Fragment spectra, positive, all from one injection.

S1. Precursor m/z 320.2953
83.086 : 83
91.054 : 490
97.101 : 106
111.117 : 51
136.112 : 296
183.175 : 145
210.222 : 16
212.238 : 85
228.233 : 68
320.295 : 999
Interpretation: C21H38NO+; most likely C21H38NO as [M]+. No structure assigned. Likely class: Benzene and substituted derivatives. RT 287 s.
Assigned peaks: 320.295 C21H38NO+ precursor | 228.233 C14H30NO+ (C7H8 lost) | 212.238 C14H30N+ | 183.175 C12H23O+ | 136.112 C9H14N+ | 111.117 C8H15+ | 97.101 C7H13+ | 91.054 C7H7+ | 83.086 C6H11+

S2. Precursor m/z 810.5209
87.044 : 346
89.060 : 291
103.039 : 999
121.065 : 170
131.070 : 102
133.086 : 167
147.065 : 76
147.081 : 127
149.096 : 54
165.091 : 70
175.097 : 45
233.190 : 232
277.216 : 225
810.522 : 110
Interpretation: C40H76NO15+; most likely C40H72O15 as [M+NH4]+. No structure assigned. RT 360 s.
Chance of each structure for C40H72O15 [M+NH4]+: CCCCCCCCc1ccc(OCCOCCOCCOCCOCCOCCOCCOCCOCCOCCOCCOCCOCC(=O)O)cc1, p=0.25 | CC(C)(C)CC(C)(C)c1ccc(OCCOCCOCCOCCOCCOCCOCCOCCOCCOCCOCCOCCOCC(=O)O)cc1 (in silico), p=0.13 | none of these, p=0.62
Assigned peaks: 810.522 C40H76NO15+ precursor | 277.216 C18H29O2+ | 233.190 C16H25O+ | 175.097 C8H15O4+ | 165.091 C10H13O2+ | 149.096 C10H13O+ | 147.081 C10H11O+ | 147.065 C6H11O4+ | 133.086 C6H13O3+ | 131.070 C6H11O3+ | 121.065 C8H9O+ | 103.039 C4H7O3+ | 89.060 C4H9O2+ | 87.044 C4H7O2+

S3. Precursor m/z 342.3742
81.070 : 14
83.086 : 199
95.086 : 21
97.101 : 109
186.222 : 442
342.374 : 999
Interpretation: Ion formula C22H48NO+; adduct and structure open. RT 346 s.
Chance of each structure for C22H48NO [M]+: CCCCCCCCCC[N+](C)(C)CCCCCCCCCCO (in silico), p=0.13 | decyl-(2-hydroxydecyl)-dimethylazanium, CCCCCCCCCC[N+](C)(C)CC(O)CCCCCCCC, p=0.08 | none of these, p=0.79
Assigned peaks: 342.374 C22H48NO+ precursor | 186.222 C12H28N+ | 97.101 C7H13+ | 95.086 C7H11+ | 83.086 C6H11+

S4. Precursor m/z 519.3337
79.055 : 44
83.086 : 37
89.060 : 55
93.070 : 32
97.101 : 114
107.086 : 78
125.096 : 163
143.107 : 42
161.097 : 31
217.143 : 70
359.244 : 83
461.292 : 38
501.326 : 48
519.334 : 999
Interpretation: Level 4: C30H46O7 | [M+H]+. RT 292 s.
Assigned peaks: 519.334 C30H47O7+ precursor | 461.292 C27H41O6+ (C3H6O lost) | 359.244 C19H35O6+ | 217.143 C11H21O4+ | 161.097 C11H13O+ | 143.107 C8H15O2+ | 125.096 C8H13O+ | 107.086 C8H11+ | 97.101 C7H13+ | 93.070 C7H9+ | 83.086 C6H11+ | 79.055 C6H7+

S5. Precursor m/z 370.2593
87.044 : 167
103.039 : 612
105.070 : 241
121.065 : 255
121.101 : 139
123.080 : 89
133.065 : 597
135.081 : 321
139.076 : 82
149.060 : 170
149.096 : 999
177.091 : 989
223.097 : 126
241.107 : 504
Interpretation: C20H36NO5+; most likely C20H32O5 as [M+NH4]+. No structure assigned. RT 364 s.
Chance of each structure for C20H32O5 [M+NH4]+: CC(C)(C)CC(C)(C)c1ccc(OCCOCCOCC(=O)O)cc1 (in silico), p=0.13 | CCCCCC(C)(C)c1ccc(OCCOCCOCC(=O)O)cc1, p=0.10 | 2-[2-[2-(4-octylphenoxy)ethoxy]ethoxy]acetic acid, CCCCCCCCc1ccc(OCCOCCOCC(=O)O)cc1, p=0.03 | none of these, p=0.74
Assigned peaks: 241.107 C12H17O5+ | 177.091 C11H13O2+ | 149.096 C10H13O+ | 149.060 C9H9O2+ | 139.076 C8H11O2+ | 135.081 C9H11O+ | 133.065 C9H9O+ | 123.080 C8H11O+ | 121.101 C9H13+ | 121.065 C8H9O+ | 105.070 C8H9+ | 103.039 C4H7O3+ | 87.044 C4H7O2+

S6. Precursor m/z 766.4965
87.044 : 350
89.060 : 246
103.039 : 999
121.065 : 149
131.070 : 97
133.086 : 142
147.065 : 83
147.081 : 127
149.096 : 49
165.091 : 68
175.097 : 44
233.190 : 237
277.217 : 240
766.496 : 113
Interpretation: C38H72NO14+; most likely C38H68O14 as [M+NH4]+. No structure assigned. RT 360 s.
Chance of each structure for C38H68O14 [M+NH4]+: CCCCCCCCc1ccc(OCCOCCOCCOCCOCCOCCOCCOCCOCCOCCOCCOCC(=O)O)cc1, p=0.20 | CC(C)(C)CC(C)(C)c1ccc(OCCOCCOCCOCCOCCOCCOCCOCCOCCOCCOCCOCC(=O)O)cc1 (in silico), p=0.13 | none of these, p=0.67
Assigned peaks: 766.496 C38H72NO14+ precursor | 277.217 C18H29O2+ | 233.190 C16H25O+ | 175.097 C8H15O4+ | 165.091 C10H13O2+ | 149.096 C10H13O+ | 147.081 C10H11O+ | 147.065 C6H11O4+ | 133.086 C6H13O3+ | 131.070 C6H11O3+ | 121.065 C8H9O+ | 103.039 C4H7O3+ | 89.060 C4H9O2+ | 87.044 C4H7O2+

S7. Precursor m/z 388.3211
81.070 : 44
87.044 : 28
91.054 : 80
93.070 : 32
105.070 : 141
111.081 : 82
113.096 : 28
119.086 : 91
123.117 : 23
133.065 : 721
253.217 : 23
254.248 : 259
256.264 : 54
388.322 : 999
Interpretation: Ion formula C25H42NO2+; adduct and structure open. RT 300 s.
Assigned peaks: 388.322 C25H42NO2+ precursor | 256.264 C16H34NO+ | 254.248 C16H32NO+ | 133.065 C9H9O+ | 119.086 C9H11+ | 111.081 C7H11O+ | 105.070 C8H9+ | 93.070 C7H9+ | 91.054 C7H7+ | 81.070 C6H9+

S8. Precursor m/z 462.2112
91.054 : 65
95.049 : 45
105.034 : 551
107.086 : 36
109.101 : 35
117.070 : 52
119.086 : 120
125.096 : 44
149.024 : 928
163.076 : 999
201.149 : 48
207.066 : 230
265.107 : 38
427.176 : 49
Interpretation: C24H32NO8+; most likely C24H28O8 as [M+NH4]+. No structure assigned. Likely class: Benzene and substituted derivatives. RT 324 s.
Assigned peaks: 427.176 C24H27O7+ (H2O + NH3 lost) | 207.066 C11H11O4+ | 201.149 C11H21O3+ | 163.076 C10H11O2+ | 149.024 C8H5O3+ | 125.096 C8H13O+ | 119.086 C9H11+ | 117.070 C9H9+ | 105.034 C7H5O+ | 95.049 C6H7O+ | 91.054 C7H7+

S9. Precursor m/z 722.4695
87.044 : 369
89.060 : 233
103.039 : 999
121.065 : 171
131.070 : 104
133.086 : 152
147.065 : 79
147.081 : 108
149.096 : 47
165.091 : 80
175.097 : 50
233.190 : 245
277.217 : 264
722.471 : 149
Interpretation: C36H68NO13+; most likely C36H64O13 as [M+NH4]+. No structure assigned. RT 360 s.
Chance of each structure for C36H64O13 [M+NH4]+: CC(C)(C)CC(C)(C)c1ccc(OCCOCCOCCOCCOCCOCCOCCOCCOCCOCCOCC(=O)O)cc1, p=0.49 | CCCCCCCCc1ccc(OCCOCCOCCOCCOCCOCCOCCOCCOCCOCCOCC(=O)O)cc1, p=0.27 | none of these, p=0.24
Assigned peaks: 722.471 C36H68NO13+ precursor | 277.217 C18H29O2+ | 233.190 C16H25O+ | 175.097 C8H15O4+ | 165.091 C10H13O2+ | 149.096 C10H13O+ | 147.081 C10H11O+ | 147.065 C6H11O4+ | 133.086 C6H13O3+ | 131.070 C6H11O3+ | 121.065 C8H9O+ | 103.039 C4H7O3+ | 89.060 C4H9O2+ | 87.044 C4H7O2+

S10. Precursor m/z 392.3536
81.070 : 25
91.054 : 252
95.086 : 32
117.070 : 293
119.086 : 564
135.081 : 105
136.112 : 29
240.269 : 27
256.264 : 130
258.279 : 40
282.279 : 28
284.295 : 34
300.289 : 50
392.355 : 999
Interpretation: Tentative composition C25H46NO2+. RT 272 s.
Assigned peaks: 392.355 C25H46NO2+ precursor | 300.289 C18H38NO2+ (C7H8 lost) | 284.295 C18H38NO+ | 282.279 C18H36NO+ | 258.279 C16H36NO+ | 256.264 C16H34NO+ | 240.269 C16H34N+ | 136.112 C9H14N+ | 135.081 C9H11O+ | 119.086 C9H11+ | 117.070 C9H9+ | 95.086 C7H11+ | 91.054 C7H7+ | 81.070 C6H9+

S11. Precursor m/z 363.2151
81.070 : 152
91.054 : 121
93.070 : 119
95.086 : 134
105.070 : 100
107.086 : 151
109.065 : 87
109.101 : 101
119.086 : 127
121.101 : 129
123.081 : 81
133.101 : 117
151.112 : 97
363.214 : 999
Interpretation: Ion formula C19H32NaO5+; adduct and structure open. Another ion of the same compound would help confirm this. RT 323 s.
Assigned peaks: 363.214 C19H32NaO5+ precursor | 151.112 C10H15O+ | 133.101 C10H13+ | 123.081 C8H11O+ | 121.101 C9H13+ | 119.086 C9H11+ | 109.101 C8H13+ | 109.065 C7H9O+ | 107.086 C8H11+ | 105.070 C8H9+ | 95.086 C7H11+ | 93.070 C7H9+ | 91.054 C7H7+ | 81.070 C6H9+

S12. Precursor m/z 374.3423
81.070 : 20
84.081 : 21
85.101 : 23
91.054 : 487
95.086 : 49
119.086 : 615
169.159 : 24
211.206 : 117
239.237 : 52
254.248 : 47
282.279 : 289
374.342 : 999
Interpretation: C25H44NO+; most likely C25H43NO as [M+H]+. No structure assigned. RT 357 s.
Chance of each structure for C25H43NO [M+H]+: CCCCCCCCCCCCCCCC(=O)NC(C)Cc1ccccc1 (in silico), p=0.18 | CCCCCCCCCCCCCCCC(=O)NCC(C)c1ccccc1 (in silico), p=0.03 | none of these, p=0.79
Assigned peaks: 374.342 C25H44NO+ precursor | 282.279 C18H36NO+ (C7H8 lost) | 254.248 C16H32NO+ | 239.237 C16H31O+ | 211.206 C14H27O+ | 119.086 C9H11+ | 95.086 C7H11+ | 91.054 C7H7+

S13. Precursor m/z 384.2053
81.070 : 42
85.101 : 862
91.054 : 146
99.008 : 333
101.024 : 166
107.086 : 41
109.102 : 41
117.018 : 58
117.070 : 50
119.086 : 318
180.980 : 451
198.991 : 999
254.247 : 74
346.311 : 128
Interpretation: C16H34NO7S+; most likely C16H30O7S as [M+NH4]+. No structure assigned. Likely class: Fatty Acyls. RT 284 s.
Chance of each structure for C16H30O7S [M+NH4]+: 1,4-di(hexan-2-yloxy)-1,4-dioxobutane-2-sulfonic acid, CCCCC(C)OC(=O)CC(C(=O)OC(C)CCCC)S(=O)(=O)O, p=0.06 | CC(C)CC(C)OC(=O)CC(C(=O)OC(C)CC(C)C)S(=O)(=O)O, p=0.05 | 1,4-bis(2-ethylbutoxy)-1,4-dioxobutane-2-sulfonic acid, CCC(CC)COC(=O)CC(C(=O)OCC(CC)CC)S(=O)(=O)O, p=0.04 | 1,4-dihexoxy-1,4-dioxobutane-2-sulfonic acid, CCCCCCOC(=O)CC(C(=O)OCCCCCC)S(=O)(=O)O, p=0.03 | CC(OC(=O)CC(C(=O)OC(C)C(C)(C)C)S(=O)(=O)O)C(C)(C)C, p=0.03 | none of these, p=0.79
Assigned peaks: 198.991 C4H7O7S+ | 180.980 C4H5O6S+ | 119.086 C9H11+ | 117.070 C9H9+ | 117.018 C4H5O4+ | 109.102 C8H13+ | 107.086 C8H11+ | 101.024 C4H5O3+ | 99.008 C4H3O3+ | 91.054 C7H7+ | 85.101 C6H13+ | 81.070 C6H9+

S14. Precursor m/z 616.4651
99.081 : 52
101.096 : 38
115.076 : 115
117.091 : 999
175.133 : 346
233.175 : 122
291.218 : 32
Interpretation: [M+NH4]+ of C30H62O11: PPG (10), CC(O)COC(C)COC(C)COC(C)COC(C)COC(C)COC(C)COC(C)COC(C)COC(C)CO, or an isomer much like it. Likely class: Organooxygen compounds. RT 296 s.
Chance of each structure for C30H62O11 [M+NH4]+: PPG (10), CC(O)COC(C)COC(C)COC(C)COC(C)COC(C)COC(C)COC(C)COC(C)COC(C)CO, p=0.48 | CC(O)COC(C)COC(C)COC(C)COC(C)COCC(C)OCC(C)OCC(C)OCC(C)OCC(C)O, p=0.10 | none of these, p=0.42
Assigned peaks: 233.175 C12H25O4+ | 175.133 C9H19O3+ | 117.091 C6H13O2+ | 115.076 C6H11O2+ | 99.081 C6H11O+

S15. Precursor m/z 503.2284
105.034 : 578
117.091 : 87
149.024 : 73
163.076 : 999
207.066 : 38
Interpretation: Ion formula C27H35O9+; adduct and structure open. Another ion of the same compound would help confirm this. RT 338 s.
Assigned peaks: 163.076 C10H11O2+ | 149.024 C8H5O3+ | 117.091 C6H13O2+ | 105.034 C7H5O+

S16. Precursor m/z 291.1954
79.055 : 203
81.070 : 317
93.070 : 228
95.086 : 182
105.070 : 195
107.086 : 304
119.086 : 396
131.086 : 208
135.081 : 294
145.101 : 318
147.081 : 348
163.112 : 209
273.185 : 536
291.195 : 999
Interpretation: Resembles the [M+H]+ spectrum of 8-[3-oxo-2-[(E)-pent-2-enyl]cyclopenten-1-yl]octanoic acid (CCC=CCC1=C(CCCCCCCC(=O)O)CCC1=O, m/z 293.2111); the precursor differs by -H2. 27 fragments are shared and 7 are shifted. Ion C18H27O3+, neutral C18H26O3. Probably two fewer hydrogens (one more ring or double bond); the site is not known. Treat the relationship as a lead only. RT 275 s.
Assigned peaks: 291.195 C18H27O3+ precursor | 273.185 C18H25O2+ (H2O lost) | 163.112 C11H15O+ | 147.081 C10H11O+ | 145.101 C11H13+ | 135.081 C9H11O+ | 131.086 C10H11+ | 119.086 C9H11+ | 107.086 C8H11+ | 105.070 C8H9+ | 95.086 C7H11+ | 93.070 C7H9+ | 81.070 C6H9+ | 79.055 C6H7+

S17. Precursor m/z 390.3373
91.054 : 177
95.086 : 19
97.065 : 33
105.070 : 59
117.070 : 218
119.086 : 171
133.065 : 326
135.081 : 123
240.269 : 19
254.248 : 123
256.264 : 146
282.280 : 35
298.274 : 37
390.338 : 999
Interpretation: Tentative composition C25H44NO2+. RT 289 s.
Assigned peaks: 390.338 C25H44NO2+ precursor | 298.274 C18H36NO2+ (C7H8 lost) | 282.280 C18H36NO+ | 256.264 C16H34NO+ | 254.248 C16H32NO+ | 240.269 C16H34N+ | 135.081 C9H11O+ | 133.065 C9H9O+ | 119.086 C9H11+ | 117.070 C9H9+ | 105.070 C8H9+ | 97.065 C6H9O+ | 95.086 C7H11+ | 91.054 C7H7+

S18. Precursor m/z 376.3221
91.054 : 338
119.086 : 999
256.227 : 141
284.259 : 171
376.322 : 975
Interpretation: C24H42NO2+; most likely C24H42NO2 as [M]+. No structure assigned. RT 295 s.
Chance of each structure for C24H42NO2 [M]+: CCc1ccc(C[N+](C)(C)CCCCCCCCCCCCC(=O)O)cc1 (in silico), p=0.13 | none of these, p=0.87
Assigned peaks: 376.322 C24H42NO2+ precursor | 284.259 C17H34NO2+ (C7H8 lost) | 256.227 C15H30NO2+ | 119.086 C9H11+ | 91.054 C7H7+

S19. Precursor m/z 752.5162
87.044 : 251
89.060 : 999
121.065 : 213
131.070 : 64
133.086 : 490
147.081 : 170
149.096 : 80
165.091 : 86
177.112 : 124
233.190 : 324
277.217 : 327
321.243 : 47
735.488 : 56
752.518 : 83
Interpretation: C38H74NO13+; most likely C38H70O13 as [M+NH4]+. No structure assigned. RT 358 s.
Chance of each structure for C38H70O13 [M+NH4]+: CC(C)(C)CC(C)(C)c1ccc(OCCOCCOCCOCCOCCOCCOCCOCCOCCOCCOCCOCCO)cc1, p=0.48 | CCCCCCCCc1ccc(OCCOCCOCCOCCOCCOCCOCCOCCOCCOCCOCCOCCO)cc1, p=0.12 | none of these, p=0.40
Assigned peaks: 752.518 C38H74NO13+ precursor | 735.488 C38H71O13+ (NH3 lost) | 321.243 C20H33O3+ | 277.217 C18H29O2+ | 233.190 C16H25O+ | 177.112 C8H17O4+ | 165.091 C10H13O2+ | 149.096 C10H13O+ | 147.081 C10H11O+ | 133.086 C6H13O3+ | 131.070 C6H11O3+ | 121.065 C8H9O+ | 89.060 C4H9O2+ | 87.044 C4H7O2+

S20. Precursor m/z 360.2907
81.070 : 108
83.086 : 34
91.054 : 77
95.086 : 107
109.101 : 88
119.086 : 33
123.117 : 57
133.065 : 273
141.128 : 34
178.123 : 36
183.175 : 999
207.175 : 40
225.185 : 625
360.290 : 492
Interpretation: Tentative composition C23H38NO2+. RT 288 s.
Assigned peaks: 360.290 C23H38NO2+ precursor | 225.185 C14H25O2+ | 207.175 C14H23O+ | 183.175 C12H23O+ | 133.065 C9H9O+ | 123.117 C9H15+ | 109.101 C8H13+ | 95.086 C7H11+ | 91.054 C7H7+ | 81.070 C6H9+

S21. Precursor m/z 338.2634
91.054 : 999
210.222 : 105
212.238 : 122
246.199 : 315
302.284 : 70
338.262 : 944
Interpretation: Ion formula C21H37ClN+; adduct and structure open. Likely class: Benzene and substituted derivatives. RT 344 s.
Assigned peaks: 338.262 C21H37ClN+ precursor | 302.284 C21H36N+ (HCl lost) | 246.199 C14H29ClN+ (C7H8 lost) | 212.238 C14H30N+ | 210.222 C14H28N+ | 91.054 C7H7+

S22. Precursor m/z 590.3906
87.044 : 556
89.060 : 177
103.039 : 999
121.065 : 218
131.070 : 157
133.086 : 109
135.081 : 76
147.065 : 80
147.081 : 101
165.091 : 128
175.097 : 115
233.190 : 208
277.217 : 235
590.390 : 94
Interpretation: C30H56NO10+; most likely C30H52O10 as [M+NH4]+. No structure assigned. Likely class: Benzene and substituted derivatives. RT 362 s.
Chance of each structure for C30H52O10 [M+NH4]+: CC(C)(C)CC(C)(C)c1ccc(OCCOCCOCCOCCOCCOCCOCCOCC(=O)O)cc1 (in silico), p=0.18 | CCCCCCCCc1ccc(OCCOCCOCCOCCOCCOCCOCCOCC(=O)O)cc1, p=0.07 | none of these, p=0.75
Assigned peaks: 590.390 C30H56NO10+ precursor | 277.217 C18H29O2+ | 233.190 C16H25O+ | 175.097 C8H15O4+ | 165.091 C10H13O2+ | 147.081 C10H11O+ | 147.065 C6H11O4+ | 135.081 C9H11O+ | 133.086 C6H13O3+ | 131.070 C6H11O3+ | 121.065 C8H9O+ | 103.039 C4H7O3+ | 89.060 C4H9O2+ | 87.044 C4H7O2+

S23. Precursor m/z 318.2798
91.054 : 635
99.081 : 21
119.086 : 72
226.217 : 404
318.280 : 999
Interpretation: Ion formula C21H36NO+; adduct and structure open. Likely class: Benzene and substituted derivatives. RT 271 s.
Assigned peaks: 318.280 C21H36NO+ precursor | 226.217 C14H28NO+ (C7H8 lost) | 119.086 C9H11+ | 91.054 C7H7+

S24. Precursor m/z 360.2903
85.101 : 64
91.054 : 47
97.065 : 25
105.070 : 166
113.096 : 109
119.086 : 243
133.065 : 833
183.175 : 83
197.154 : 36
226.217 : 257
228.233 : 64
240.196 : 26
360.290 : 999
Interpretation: Ion formula C23H38NO2+; adduct and structure open. Likely class: Organooxygen compounds. RT 267 s.
Assigned peaks: 360.290 C23H38NO2+ precursor | 228.233 C14H30NO+ | 226.217 C14H28NO+ | 197.154 C12H21O2+ | 183.175 C12H23O+ | 133.065 C9H9O+ | 119.086 C9H11+ | 113.096 C7H13O+ | 105.070 C8H9+ | 91.054 C7H7+ | 85.101 C6H13+

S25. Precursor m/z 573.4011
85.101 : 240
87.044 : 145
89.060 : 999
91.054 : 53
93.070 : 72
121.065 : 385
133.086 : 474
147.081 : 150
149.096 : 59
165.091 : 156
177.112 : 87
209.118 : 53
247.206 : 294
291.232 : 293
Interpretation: Ion formula C31H57O9+; adduct and structure open. Likely class: Phenol ethers. RT 382 s.
Assigned peaks: 291.232 C19H31O2+ | 247.206 C17H27O+ | 209.118 C12H17O3+ | 165.091 C10H13O2+ | 149.096 C10H13O+ | 147.081 C10H11O+ | 121.065 C8H9O+ | 93.070 C7H9+ | 91.054 C7H7+ | 87.044 C4H7O2+ | 85.101 C6H13+

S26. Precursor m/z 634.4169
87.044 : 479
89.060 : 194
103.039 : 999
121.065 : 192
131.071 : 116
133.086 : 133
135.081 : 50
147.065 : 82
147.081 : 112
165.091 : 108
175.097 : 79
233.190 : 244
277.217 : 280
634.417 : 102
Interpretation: C32H60NO11+; most likely C32H56O11 as [M+NH4]+. No structure assigned. Likely class: Benzene and substituted derivatives. RT 362 s.
Chance of each structure for C32H56O11 [M+NH4]+: CC(C)(C)CC(C)(C)c1ccc(OCCOCCOCCOCCOCCOCCOCCOCCOCC(=O)O)cc1 (in silico), p=0.09 | CCCCCCCCc1ccccc1OCCOCCOCCOCCOCCOCCOCCOCCOCC(=O)O, p=0.06 | CCCCCCCCc1ccc(OCCOCCOCCOCCOCCOCCOCCOCCOCC(=O)O)cc1, p=0.03 | none of these, p=0.82
Assigned peaks: 634.417 C32H60NO11+ precursor | 277.217 C18H29O2+ | 233.190 C16H25O+ | 175.097 C8H15O4+ | 165.091 C10H13O2+ | 147.081 C10H11O+ | 147.065 C6H11O4+ | 135.081 C9H11O+ | 133.086 C6H13O3+ | 131.071 C6H11O3+ | 121.065 C8H9O+ | 103.039 C4H7O3+ | 89.060 C4H9O2+ | 87.044 C4H7O2+

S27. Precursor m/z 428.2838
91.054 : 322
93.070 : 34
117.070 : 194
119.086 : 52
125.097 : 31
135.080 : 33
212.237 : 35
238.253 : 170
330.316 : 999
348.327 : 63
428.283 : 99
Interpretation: C23H42NO4S+ fits the precursor and fragments; [M+H]+ of C23H41NO4S. Structure not assigned. RT 309 s.
Assigned peaks: 428.283 C23H42NO4S+ precursor | 348.327 C23H42NO+ (SO3 lost) | 330.316 C23H40N+ (H2O4S lost) | 238.253 C16H32N+ | 119.086 C9H11+ | 117.070 C9H9+ | 91.054 C7H7+

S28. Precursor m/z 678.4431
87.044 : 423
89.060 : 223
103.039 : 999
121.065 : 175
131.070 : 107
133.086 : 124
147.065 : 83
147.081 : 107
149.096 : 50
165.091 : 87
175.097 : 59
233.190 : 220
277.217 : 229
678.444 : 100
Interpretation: C34H64NO12+; most likely C34H60O12 as [M+NH4]+. No structure assigned. RT 361 s.
Chance of each structure for C34H60O12 [M+NH4]+: CC(C)(C)CC(C)(C)c1ccc(OCCOCCOCCOCCOCCOCCOCCOCCOCCOCC(=O)O)cc1 (in silico), p=0.13 | CCCCCCCCc1ccc(OCCOCCOCCOCCOCCOCCOCCOCCOCCOCC(=O)O)cc1, p=0.09 | none of these, p=0.78
Assigned peaks: 678.444 C34H64NO12+ precursor | 277.217 C18H29O2+ | 233.190 C16H25O+ | 175.097 C8H15O4+ | 165.091 C10H13O2+ | 149.096 C10H13O+ | 147.081 C10H11O+ | 147.065 C6H11O4+ | 133.086 C6H13O3+ | 131.070 C6H11O3+ | 121.065 C8H9O+ | 103.039 C4H7O3+ | 89.060 C4H9O2+ | 87.044 C4H7O2+

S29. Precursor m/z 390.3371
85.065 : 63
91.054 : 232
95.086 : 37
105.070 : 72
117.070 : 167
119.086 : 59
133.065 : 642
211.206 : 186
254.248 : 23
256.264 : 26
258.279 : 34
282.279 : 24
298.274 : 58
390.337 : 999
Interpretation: Tentative composition C25H44NO2+. RT 323 s.
Assigned peaks: 390.337 C25H44NO2+ precursor | 298.274 C18H36NO2+ (C7H8 lost) | 258.279 C16H36NO+ | 256.264 C16H34NO+ | 211.206 C14H27O+ | 133.065 C9H9O+ | 119.086 C9H11+ | 117.070 C9H9+ | 105.070 C8H9+ | 95.086 C7H11+ | 91.054 C7H7+ | 85.065 C5H9O+

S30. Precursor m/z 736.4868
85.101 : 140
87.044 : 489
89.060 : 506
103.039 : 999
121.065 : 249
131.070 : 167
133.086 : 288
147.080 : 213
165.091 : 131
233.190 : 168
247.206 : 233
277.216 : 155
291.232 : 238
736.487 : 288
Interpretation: C37H70NO13+; most likely C37H66O13 as [M+NH4]+. No structure assigned. RT 383 s.
Chance of each structure for C37H66O13 [M+NH4]+: CCCCCCCCCc1ccc(OCCOCCOCCOCCOCCOCCOCCOCCOCCOCCOCC(=O)O)cc1, p=0.45 | CCC(C)CCC(CC)c1ccc(OCCOCCOCCOCCOCCOCCOCCOCCOCCOCCOCC(=O)O)cc1, p=0.07 | none of these, p=0.48
Assigned peaks: 736.487 C37H70NO13+ precursor | 291.232 C19H31O2+ | 277.216 C18H29O2+ | 247.206 C17H27O+ | 233.190 C16H25O+ | 165.091 C10H13O2+ | 147.080 C10H11O+ | 133.086 C6H13O3+ | 131.070 C6H11O3+ | 121.065 C8H9O+ | 103.039 C4H7O3+ | 89.060 C4H9O2+ | 87.044 C4H7O2+ | 85.101 C6H13+

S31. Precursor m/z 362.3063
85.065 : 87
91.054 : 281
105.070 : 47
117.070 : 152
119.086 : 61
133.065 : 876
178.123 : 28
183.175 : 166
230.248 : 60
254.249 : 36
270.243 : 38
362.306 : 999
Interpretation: Tentative composition C23H40NO2+. RT 286 s.
Assigned peaks: 362.306 C23H40NO2+ precursor | 270.243 C16H32NO2+ (C7H8 lost) | 254.249 C16H32NO+ | 230.248 C14H32NO+ | 183.175 C12H23O+ | 133.065 C9H9O+ | 119.086 C9H11+ | 117.070 C9H9+ | 105.070 C8H9+ | 91.054 C7H7+ | 85.065 C5H9O+

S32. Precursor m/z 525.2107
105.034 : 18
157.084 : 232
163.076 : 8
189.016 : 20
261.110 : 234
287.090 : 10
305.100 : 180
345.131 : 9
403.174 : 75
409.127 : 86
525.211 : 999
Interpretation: C27H34NaO9+; most likely C27H34O9 as [M+Na]+. No structure assigned. Likely class: Benzene and substituted derivatives. RT 337 s.
Assigned peaks: 525.211 C27H34NaO9+ precursor | 409.127 C21H22NaO7+ | 403.174 C20H28NaO7+ | 305.100 C14H18NaO6+ | 287.090 C14H16NaO5+ | 261.110 C13H18NaO4+ | 189.016 C8H6NaO4+ | 157.084 C6H14NaO3+ | 105.034 C7H5O+

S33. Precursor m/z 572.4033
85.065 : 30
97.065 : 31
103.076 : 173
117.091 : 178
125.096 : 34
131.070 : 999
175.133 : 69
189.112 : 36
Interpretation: C27H58NO11+; most likely C27H54O11 as [M+NH4]+. No structure assigned. Likely class: Organooxygen compounds. RT 280 s.
Chance of each structure for C27H54O11 [M+NH4]+: CC(O)COC(C)COC(C)COC(C)COC(C)COC(C)COC(C)COC(C)COC(C)C(=O)O (in silico), p=0.21 | CC(O)COC(C)COC(C)COC(C)C(=O)OC(C)COC(C)COC(C)COC(C)COC(C)CO, p=0.06 | CC(O)COC(C)COC(C)COC(C)COC(C)COC(C)COC(C)COC(C)COCCC(=O)O, p=0.04 | none of these, p=0.69
Assigned peaks: 175.133 C9H19O3+ | 131.070 C6H11O3+ | 117.091 C6H13O2+ | 103.076 C5H11O2+

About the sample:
Species named by the depositors: Homo sapiens
Mass spectrometer: Q Exactive
Setting: house
Extract: ethanol
Material: surface swab
Study: Homechem LCMS data
Keywords: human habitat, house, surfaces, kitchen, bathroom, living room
